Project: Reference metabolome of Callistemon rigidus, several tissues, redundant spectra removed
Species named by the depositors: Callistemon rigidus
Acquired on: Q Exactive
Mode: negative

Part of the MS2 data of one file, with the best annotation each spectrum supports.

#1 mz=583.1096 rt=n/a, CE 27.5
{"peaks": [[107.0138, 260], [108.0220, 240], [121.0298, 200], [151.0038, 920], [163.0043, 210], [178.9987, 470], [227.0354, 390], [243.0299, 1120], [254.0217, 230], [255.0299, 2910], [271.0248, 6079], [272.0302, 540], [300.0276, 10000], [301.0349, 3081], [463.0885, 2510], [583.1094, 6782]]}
Likely formula C28H24O14 ([M-H]-, ion C28H23O14-). (p = 1.00).
Ranked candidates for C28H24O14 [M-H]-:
0.14 quercetin 3-(6''-p-hydroxybenzoylgalactoside), O=C(OCC1OC(Oc2c(-c3ccc(O)c(O)c3)oc3cc(O)cc(O)c3c2=O)C(O)C(O)C1O)c1ccc(O)cc1
0.12 O=C(OC1C(Oc2c(-c3ccc(O)c(O)c3)oc3cc(O)cc(O)c3c2=O)OC(CO)C(O)C1O)c1ccc(O)cc1 (in silico)
0.74 other
Peak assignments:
243.0299 C13H7O5-
300.0276 C15H8O7-•
301.0349 C15H9O7-
463.0885 C21H19O12-
583.1094 precursor

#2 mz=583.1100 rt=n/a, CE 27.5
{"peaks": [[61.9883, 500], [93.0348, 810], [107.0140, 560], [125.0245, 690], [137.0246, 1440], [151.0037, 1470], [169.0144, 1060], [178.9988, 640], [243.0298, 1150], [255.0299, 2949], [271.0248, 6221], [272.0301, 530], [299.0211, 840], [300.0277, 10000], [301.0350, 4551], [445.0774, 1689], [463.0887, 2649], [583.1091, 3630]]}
Likely formula C28H24O14 ([M-H]-, ion C28H23O14-). Class: Flavonoids. (p = 0.99).
Ranked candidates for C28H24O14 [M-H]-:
0.14 quercetin 3-(6''-p-hydroxybenzoylgalactoside), O=C(OCC1OC(Oc2c(-c3ccc(O)c(O)c3)oc3cc(O)cc(O)c3c2=O)C(O)C(O)C1O)c1ccc(O)cc1
0.12 O=C(OC1C(Oc2c(-c3ccc(O)c(O)c3)oc3cc(O)cc(O)c3c2=O)OC(CO)C(O)C1O)c1ccc(O)cc1 (in silico)
0.74 other
Peak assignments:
93.0348 C6H5O-
125.0245 C6H5O3-
137.0246 C7H5O3-
169.0144 C7H5O5-
243.0298 C13H7O5-
300.0277 C15H8O7-•
301.0350 C15H9O7-
445.0774 C21H17O11-
463.0887 C21H19O12-
583.1091 precursor

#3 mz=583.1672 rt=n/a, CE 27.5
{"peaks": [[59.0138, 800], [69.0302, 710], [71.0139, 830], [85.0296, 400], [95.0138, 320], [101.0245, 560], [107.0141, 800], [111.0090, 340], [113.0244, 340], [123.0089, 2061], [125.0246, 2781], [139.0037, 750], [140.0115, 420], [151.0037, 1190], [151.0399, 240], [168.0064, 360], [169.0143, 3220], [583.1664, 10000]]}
Likely formula C26H32O15 ([M-H]-, ion C26H31O15-). (p = 0.98).
Peak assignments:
59.0138 C2H3O2-
71.0139 C3H3O2-
85.0296 C4H5O2-
95.0138 C5H3O2-
101.0245 C4H5O3-
111.0090 C5H3O3-
113.0244 C5H5O3-
125.0246 C6H5O3-
140.0115 C6H4O4-•
151.0399 C8H7O3-
168.0064 C7H4O5-•
169.0143 C7H5O5-
583.1664 precursor

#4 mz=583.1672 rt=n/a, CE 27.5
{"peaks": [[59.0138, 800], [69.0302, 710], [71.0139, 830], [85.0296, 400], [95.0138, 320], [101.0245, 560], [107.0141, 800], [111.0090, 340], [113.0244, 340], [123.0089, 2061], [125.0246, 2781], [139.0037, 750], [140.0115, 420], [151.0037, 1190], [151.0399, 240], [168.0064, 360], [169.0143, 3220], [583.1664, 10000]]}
Likely formula C26H32O15 ([M-H]-, ion C26H31O15-). (p = 0.98).
Peak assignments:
59.0138 C2H3O2-
71.0139 C3H3O2-
85.0296 C4H5O2-
95.0138 C5H3O2-
101.0245 C4H5O3-
111.0090 C5H3O3-
113.0244 C5H5O3-
125.0246 C6H5O3-
140.0115 C6H4O4-•
151.0399 C8H7O3-
168.0064 C7H4O5-•
169.0143 C7H5O5-
583.1664 precursor

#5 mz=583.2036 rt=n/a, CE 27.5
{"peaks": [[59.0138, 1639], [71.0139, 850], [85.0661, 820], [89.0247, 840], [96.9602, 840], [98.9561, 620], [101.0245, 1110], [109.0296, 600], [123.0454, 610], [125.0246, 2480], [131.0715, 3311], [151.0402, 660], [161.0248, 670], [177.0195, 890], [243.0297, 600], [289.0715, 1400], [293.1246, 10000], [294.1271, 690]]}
Likely formula C27H36O14 ([M-H]-, ion C27H35O14-). (p = 0.82).
Peak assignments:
59.0138 C2H3O2-
71.0139 C3H3O2-
85.0661 C5H9O-
89.0247 C3H5O3-
101.0245 C4H5O3-
109.0296 C6H5O2-
123.0454 C7H7O2-
125.0246 C6H5O3-
131.0715 C6H11O3-
151.0402 C8H7O3-
161.0248 C9H5O3-
177.0195 C9H5O4-
243.0297 C13H7O5-
289.0715 C15H13O6-
293.1246 C12H21O8-

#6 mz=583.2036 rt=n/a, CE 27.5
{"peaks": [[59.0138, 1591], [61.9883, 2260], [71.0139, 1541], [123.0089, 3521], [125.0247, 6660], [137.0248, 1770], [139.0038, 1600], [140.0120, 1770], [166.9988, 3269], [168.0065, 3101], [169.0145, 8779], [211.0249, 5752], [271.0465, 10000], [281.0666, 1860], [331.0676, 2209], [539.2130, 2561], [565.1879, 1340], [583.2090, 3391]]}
The ion is C27H35O14-. (p = 0.99).
Peak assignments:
59.0138 C2H3O2-
71.0139 C3H3O2-
125.0247 C6H5O3-
137.0248 C7H5O3-
140.0120 C6H4O4-•
168.0065 C7H4O5-•
169.0145 C7H5O5-
211.0249 C9H7O6-
271.0465 C11H11O8-
281.0666 C13H13O7-
331.0676 C13H15O10-
539.2130 C26H35O12-
583.2090 precursor

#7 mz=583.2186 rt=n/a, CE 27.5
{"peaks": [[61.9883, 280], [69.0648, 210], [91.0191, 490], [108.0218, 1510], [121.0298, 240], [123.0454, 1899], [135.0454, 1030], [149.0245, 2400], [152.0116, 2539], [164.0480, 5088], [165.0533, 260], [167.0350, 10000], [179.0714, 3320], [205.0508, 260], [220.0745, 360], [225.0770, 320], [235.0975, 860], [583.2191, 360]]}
Best ion formula, uncertain: C31H35O11-. (p = 0.63).
Peak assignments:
108.0218 C6H4O2-•
123.0454 C7H7O2-
135.0454 C8H7O2-
149.0245 C8H5O3-
152.0116 C7H4O4-•
164.0480 C9H8O3-•
167.0350 C8H7O4-
179.0714 C10H11O3-
235.0975 C13H15O4-
583.2191 precursor

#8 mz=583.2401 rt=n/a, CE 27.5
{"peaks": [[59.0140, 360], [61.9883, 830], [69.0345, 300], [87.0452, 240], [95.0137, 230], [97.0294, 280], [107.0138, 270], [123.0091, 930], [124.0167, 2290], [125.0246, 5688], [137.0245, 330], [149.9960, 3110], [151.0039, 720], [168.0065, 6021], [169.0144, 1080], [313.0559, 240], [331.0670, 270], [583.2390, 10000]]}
Precursor ion composition C28H39O13-; no structure assigned.
Peak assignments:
59.0140 C2H3O2-
69.0345 C4H5O-
97.0294 C5H5O2-
124.0167 C6H4O3-•
125.0246 C6H5O3-
137.0245 C7H5O3-
168.0065 C7H4O5-•
169.0144 C7H5O5-
331.0670 C13H15O10-
583.2390 precursor

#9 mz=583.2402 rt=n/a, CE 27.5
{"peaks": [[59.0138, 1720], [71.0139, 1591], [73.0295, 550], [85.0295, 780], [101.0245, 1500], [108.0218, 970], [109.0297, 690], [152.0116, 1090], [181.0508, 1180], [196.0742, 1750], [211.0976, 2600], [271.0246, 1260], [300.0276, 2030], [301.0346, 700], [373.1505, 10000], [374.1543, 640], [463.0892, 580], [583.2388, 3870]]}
Likely formula C28H40O13 ([M-H]-, ion C28H39O13-). (p = 0.96).
Peak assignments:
59.0138 C2H3O2-
71.0139 C3H3O2-
73.0295 C3H5O2-
85.0295 C4H5O2-
101.0245 C4H5O3-
109.0297 C6H5O2-
152.0116 C7H4O4-•
181.0508 C9H9O4-
196.0742 C10H12O4-•
211.0976 C11H15O4-
300.0276 C15H8O7-•
373.1505 C17H25O9-
583.2388 precursor

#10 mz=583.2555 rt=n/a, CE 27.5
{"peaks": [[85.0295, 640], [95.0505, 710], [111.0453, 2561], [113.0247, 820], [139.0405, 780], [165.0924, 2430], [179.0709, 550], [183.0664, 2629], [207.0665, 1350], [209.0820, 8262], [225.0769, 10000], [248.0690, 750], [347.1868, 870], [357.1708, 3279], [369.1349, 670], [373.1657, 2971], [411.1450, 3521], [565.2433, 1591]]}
The ion is C32H39O10-. (p = 0.98).
Peak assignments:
85.0295 C4H5O2-
95.0505 C6H7O-
111.0453 C6H7O2-
113.0247 C5H5O3-
139.0405 C7H7O3-
165.0924 C10H13O2-
179.0709 C10H11O3-
183.0664 C9H11O4-
207.0665 C11H11O4-
209.0820 C11H13O4-
225.0769 C11H13O5-
347.1868 C20H27O5-
357.1708 C21H25O5-
369.1349 C21H21O6-
373.1657 C21H25O6-
411.1450 C23H23O7-
565.2433 C32H37O9-

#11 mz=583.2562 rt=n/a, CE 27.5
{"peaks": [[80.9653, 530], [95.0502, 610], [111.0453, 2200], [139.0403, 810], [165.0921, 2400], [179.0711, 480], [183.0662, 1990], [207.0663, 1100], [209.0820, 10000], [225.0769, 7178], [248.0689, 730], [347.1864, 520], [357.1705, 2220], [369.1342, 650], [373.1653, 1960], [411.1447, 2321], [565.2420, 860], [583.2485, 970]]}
The ion is C32H39O10-. (p = 0.98).
Peak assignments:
95.0502 C6H7O-
111.0453 C6H7O2-
139.0403 C7H7O3-
165.0921 C10H13O2-
179.0711 C10H11O3-
183.0662 C9H11O4-
207.0663 C11H11O4-
209.0820 C11H13O4-
225.0769 C11H13O5-
347.1864 C20H27O5-
357.1705 C21H25O5-
369.1342 C21H21O6-
373.1653 C21H25O6-
411.1447 C23H23O7-

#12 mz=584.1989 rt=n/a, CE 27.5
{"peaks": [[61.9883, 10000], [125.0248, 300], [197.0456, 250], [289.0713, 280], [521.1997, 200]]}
Unknown.

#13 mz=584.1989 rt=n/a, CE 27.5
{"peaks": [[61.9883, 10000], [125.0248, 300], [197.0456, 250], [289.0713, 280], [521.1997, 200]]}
No confident match or formula.

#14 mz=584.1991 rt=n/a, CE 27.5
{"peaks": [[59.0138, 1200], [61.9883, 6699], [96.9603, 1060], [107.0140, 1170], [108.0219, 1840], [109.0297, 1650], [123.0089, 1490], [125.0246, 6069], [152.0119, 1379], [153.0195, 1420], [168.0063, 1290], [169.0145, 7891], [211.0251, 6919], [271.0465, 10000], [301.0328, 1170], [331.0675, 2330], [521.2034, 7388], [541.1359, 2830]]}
The ion is C26H34NO14-. (p = 0.95).
Peak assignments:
59.0138 C2H3O2-
108.0219 C6H4O2-•
109.0297 C6H5O2-
125.0246 C6H5O3-
152.0119 C7H4O4-•
153.0195 C7H5O4-
168.0063 C7H4O5-•
169.0145 C7H5O5-
211.0251 C9H7O6-
271.0465 C11H11O8-
331.0675 C13H15O10-

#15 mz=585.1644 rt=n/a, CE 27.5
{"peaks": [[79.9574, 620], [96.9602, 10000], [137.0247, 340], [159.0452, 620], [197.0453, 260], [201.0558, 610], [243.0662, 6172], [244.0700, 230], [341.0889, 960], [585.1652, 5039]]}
Unassigned.

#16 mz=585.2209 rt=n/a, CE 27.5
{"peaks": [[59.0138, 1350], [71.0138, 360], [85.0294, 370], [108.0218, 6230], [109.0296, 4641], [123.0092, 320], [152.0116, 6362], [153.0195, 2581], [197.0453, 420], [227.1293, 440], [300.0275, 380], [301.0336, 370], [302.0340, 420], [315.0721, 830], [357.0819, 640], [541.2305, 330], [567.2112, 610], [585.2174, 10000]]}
Likely formula C27H38O14 ([M-H]-, ion C27H37O14-). (p = 0.94).
Peak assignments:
59.0138 C2H3O2-
71.0138 C3H3O2-
85.0294 C4H5O2-
108.0218 C6H4O2-•
109.0296 C6H5O2-
152.0116 C7H4O4-•
153.0195 C7H5O4-
197.0453 C9H9O5-
227.1293 C12H19O4-
315.0721 C13H15O9-
357.0819 C15H17O10-
541.2305 C26H37O12-
585.2174 precursor

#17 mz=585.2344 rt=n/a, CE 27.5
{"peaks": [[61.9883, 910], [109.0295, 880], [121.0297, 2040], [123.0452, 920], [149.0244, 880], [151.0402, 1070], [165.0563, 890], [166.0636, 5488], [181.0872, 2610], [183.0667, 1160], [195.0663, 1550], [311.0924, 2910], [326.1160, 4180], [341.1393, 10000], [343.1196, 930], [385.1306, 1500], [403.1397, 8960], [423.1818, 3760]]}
Likely formula C31H38O11 ([M-H]-, ion C31H37O11-). (p = 0.98).
Peak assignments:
109.0295 C6H5O2-
121.0297 C7H5O2-
123.0452 C7H7O2-
149.0244 C8H5O3-
151.0402 C8H7O3-
165.0563 C9H9O3-
166.0636 C9H10O3-•
181.0872 C10H13O3-
183.0667 C9H11O4-
195.0663 C10H11O4-
311.0924 C18H15O5-
326.1160 C19H18O5-•
341.1393 C20H21O5-
343.1196 C19H19O6-
385.1306 C21H21O7-
403.1397 C21H23O8-
423.1818 C25H27O6-

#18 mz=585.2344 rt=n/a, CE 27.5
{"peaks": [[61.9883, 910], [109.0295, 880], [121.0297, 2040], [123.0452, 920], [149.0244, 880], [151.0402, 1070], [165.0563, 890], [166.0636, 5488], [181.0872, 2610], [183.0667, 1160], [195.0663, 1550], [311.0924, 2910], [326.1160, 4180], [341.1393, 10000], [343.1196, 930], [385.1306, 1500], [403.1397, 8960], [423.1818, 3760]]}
Likely formula C31H38O11 ([M-H]-, ion C31H37O11-). (p = 0.98).
Peak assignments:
109.0295 C6H5O2-
121.0297 C7H5O2-
123.0452 C7H7O2-
149.0244 C8H5O3-
151.0402 C8H7O3-
165.0563 C9H9O3-
166.0636 C9H10O3-•
181.0872 C10H13O3-
183.0667 C9H11O4-
195.0663 C10H11O4-
311.0924 C18H15O5-
326.1160 C19H18O5-•
341.1393 C20H21O5-
343.1196 C19H19O6-
385.1306 C21H21O7-
403.1397 C21H23O8-
423.1818 C25H27O6-

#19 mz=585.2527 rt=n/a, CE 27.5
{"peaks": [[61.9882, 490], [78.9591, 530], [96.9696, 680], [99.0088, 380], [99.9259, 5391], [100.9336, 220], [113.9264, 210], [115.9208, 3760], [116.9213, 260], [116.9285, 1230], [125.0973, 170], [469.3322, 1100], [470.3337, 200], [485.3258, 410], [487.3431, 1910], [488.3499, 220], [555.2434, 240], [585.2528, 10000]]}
No confident match or formula.

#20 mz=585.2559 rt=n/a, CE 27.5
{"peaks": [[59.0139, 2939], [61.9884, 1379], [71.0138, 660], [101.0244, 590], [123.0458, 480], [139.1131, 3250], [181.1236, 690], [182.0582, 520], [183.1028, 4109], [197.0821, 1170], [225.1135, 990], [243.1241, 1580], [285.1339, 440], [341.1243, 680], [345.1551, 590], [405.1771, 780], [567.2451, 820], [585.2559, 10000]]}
The ion is C28H41O13-. (p = 1.00).
Peak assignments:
59.0139 C2H3O2-
71.0138 C3H3O2-
101.0244 C4H5O3-
123.0458 C7H7O2-
139.1131 C9H15O-
181.1236 C11H17O2-
182.0582 C9H10O4-•
183.1028 C10H15O3-
197.0821 C10H13O4-
225.1135 C12H17O4-
243.1241 C12H19O5-
285.1339 C14H21O6-
341.1243 C16H21O8-
345.1551 C16H25O8-
405.1771 C18H29O10-
567.2451 C28H39O12-
585.2559 precursor

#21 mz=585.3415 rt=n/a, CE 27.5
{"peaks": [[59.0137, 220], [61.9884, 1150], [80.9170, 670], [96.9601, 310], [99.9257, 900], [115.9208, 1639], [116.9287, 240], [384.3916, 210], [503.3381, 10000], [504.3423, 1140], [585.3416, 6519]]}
No annotation.

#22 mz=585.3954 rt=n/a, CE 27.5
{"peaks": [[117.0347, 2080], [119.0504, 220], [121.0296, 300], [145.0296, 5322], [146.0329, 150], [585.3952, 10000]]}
Likely formula C39H54O4 ([M-H]-, ion C39H53O4-). (p = 0.99).
Ranked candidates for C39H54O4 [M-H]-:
0.08 CC1(C)CCC2(C=O)CCC3(C)C(=CCC4C5(C)CCC(OC(=O)C=Cc6ccc(O)cc6)C(C)(C)C5CCC43C)C2C1 (in silico)
0.03 C=C(C)C1CCC2(C=O)CCC3(C)C(CCC4C5(C)CCC(OC(=O)C=Cc6ccc(O)cc6)C(C)(C)C5CCC43C)C12
0.89 other
Peak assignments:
117.0347 C8H5O-
119.0504 C8H7O-
121.0296 C7H5O2-
145.0296 C9H5O2-
585.3952 precursor

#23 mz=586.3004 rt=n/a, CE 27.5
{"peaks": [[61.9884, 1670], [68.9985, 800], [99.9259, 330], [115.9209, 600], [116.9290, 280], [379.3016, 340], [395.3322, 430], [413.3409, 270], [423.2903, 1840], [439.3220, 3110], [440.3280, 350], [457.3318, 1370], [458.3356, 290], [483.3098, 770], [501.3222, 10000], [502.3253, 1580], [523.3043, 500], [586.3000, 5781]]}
No confident match or formula.

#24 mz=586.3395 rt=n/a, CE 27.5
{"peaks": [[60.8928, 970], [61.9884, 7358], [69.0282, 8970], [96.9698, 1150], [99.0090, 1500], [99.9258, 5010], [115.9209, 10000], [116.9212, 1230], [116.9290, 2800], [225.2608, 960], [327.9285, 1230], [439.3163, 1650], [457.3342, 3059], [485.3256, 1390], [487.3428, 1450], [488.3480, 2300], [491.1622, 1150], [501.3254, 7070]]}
Unknown.

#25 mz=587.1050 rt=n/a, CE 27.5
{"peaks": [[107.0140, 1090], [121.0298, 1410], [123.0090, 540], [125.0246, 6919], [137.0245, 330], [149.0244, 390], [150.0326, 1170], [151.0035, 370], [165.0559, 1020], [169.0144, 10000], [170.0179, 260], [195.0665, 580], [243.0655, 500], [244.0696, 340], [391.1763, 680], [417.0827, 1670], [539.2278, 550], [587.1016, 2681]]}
Likely formula C27H24O15 ([M-H]-, ion C27H23O15-). (p = 0.96).
Peak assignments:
121.0298 C7H5O2-
125.0246 C6H5O3-
150.0326 C8H6O3-•
165.0559 C9H9O3-
169.0144 C7H5O5-
195.0665 C10H11O4-
417.0827 C20H17O10-
587.1016 precursor

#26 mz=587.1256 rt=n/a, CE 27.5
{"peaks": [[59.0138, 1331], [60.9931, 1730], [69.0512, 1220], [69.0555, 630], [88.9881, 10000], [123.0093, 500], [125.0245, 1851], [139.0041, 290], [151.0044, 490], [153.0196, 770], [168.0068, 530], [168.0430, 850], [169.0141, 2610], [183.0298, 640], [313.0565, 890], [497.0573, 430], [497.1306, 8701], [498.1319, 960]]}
Best ion formula, uncertain: C24H27O17-. (p = 0.58).
Peak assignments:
59.0138 C2H3O2-
60.9931 CHO3-
88.9881 C2HO4-
125.0245 C6H5O3-
153.0196 C7H5O4-
169.0141 C7H5O5-
183.0298 C8H7O5-
313.0565 C13H13O9-
497.0573 C20H17O15-
497.1306 C22H25O13-

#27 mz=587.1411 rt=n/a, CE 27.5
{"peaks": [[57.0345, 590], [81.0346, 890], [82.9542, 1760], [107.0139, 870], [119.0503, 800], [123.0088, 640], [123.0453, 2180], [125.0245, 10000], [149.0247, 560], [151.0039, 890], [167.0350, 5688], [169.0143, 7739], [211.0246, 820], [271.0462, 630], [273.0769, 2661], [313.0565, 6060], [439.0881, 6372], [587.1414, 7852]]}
Level 3: C28H28O14 | [M-H]- | O=C(OCC1OC(Oc2cc(O)c(C(=O)CCc3ccc(O)cc3)c(O)c2)C(O)C(O)C1O)c1cc(O)c(O)c(O)c1 or isomer.
Peak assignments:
81.0346 C5H5O-
119.0503 C8H7O-
123.0453 C7H7O2-
125.0245 C6H5O3-
167.0350 C8H7O4-
169.0143 C7H5O5-
211.0246 C9H7O6-
273.0769 C15H13O5-
313.0565 C13H13O9-
587.1414 precursor

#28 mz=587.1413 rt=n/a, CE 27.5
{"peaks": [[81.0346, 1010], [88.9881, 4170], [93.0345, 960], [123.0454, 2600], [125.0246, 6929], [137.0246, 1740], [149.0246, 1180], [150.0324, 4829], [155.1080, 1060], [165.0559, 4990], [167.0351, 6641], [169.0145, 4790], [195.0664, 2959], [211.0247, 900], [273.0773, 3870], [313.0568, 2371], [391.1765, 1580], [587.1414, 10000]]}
C28H28O14, [M-H]-: O=C(OCC1OC(Oc2cc(O)c(C(=O)CCc3ccc(O)cc3)c(O)c2)C(O)C(O)C1O)c1cc(O)c(O)c(O)c1 or an isomer (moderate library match).
Peak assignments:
81.0346 C5H5O-
93.0345 C6H5O-
123.0454 C7H7O2-
125.0246 C6H5O3-
167.0351 C8H7O4-
169.0145 C7H5O5-
211.0247 C9H7O6-
273.0773 C15H13O5-
313.0568 C13H13O9-
587.1414 precursor

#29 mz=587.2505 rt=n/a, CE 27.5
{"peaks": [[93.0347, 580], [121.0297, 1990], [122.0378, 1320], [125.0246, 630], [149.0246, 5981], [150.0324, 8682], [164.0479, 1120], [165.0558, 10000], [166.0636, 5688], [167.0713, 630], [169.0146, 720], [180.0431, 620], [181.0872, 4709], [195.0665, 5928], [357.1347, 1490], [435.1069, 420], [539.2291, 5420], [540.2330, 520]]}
Likely formula C31H40O11 ([M-H]-, ion C31H39O11-). Class: Dibenzylbutane lignans. (p = 0.99).
Peak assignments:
93.0347 C6H5O-
121.0297 C7H5O2-
122.0378 C7H6O2-•
125.0246 C6H5O3-
149.0246 C8H5O3-
150.0324 C8H6O3-•
164.0479 C9H8O3-•
165.0558 C9H9O3-
166.0636 C9H10O3-•
167.0713 C9H11O3-
169.0146 C7H5O5-
181.0872 C10H13O3-
195.0665 C10H11O4-
357.1347 C20H21O6-
539.2291 C30H35O9-
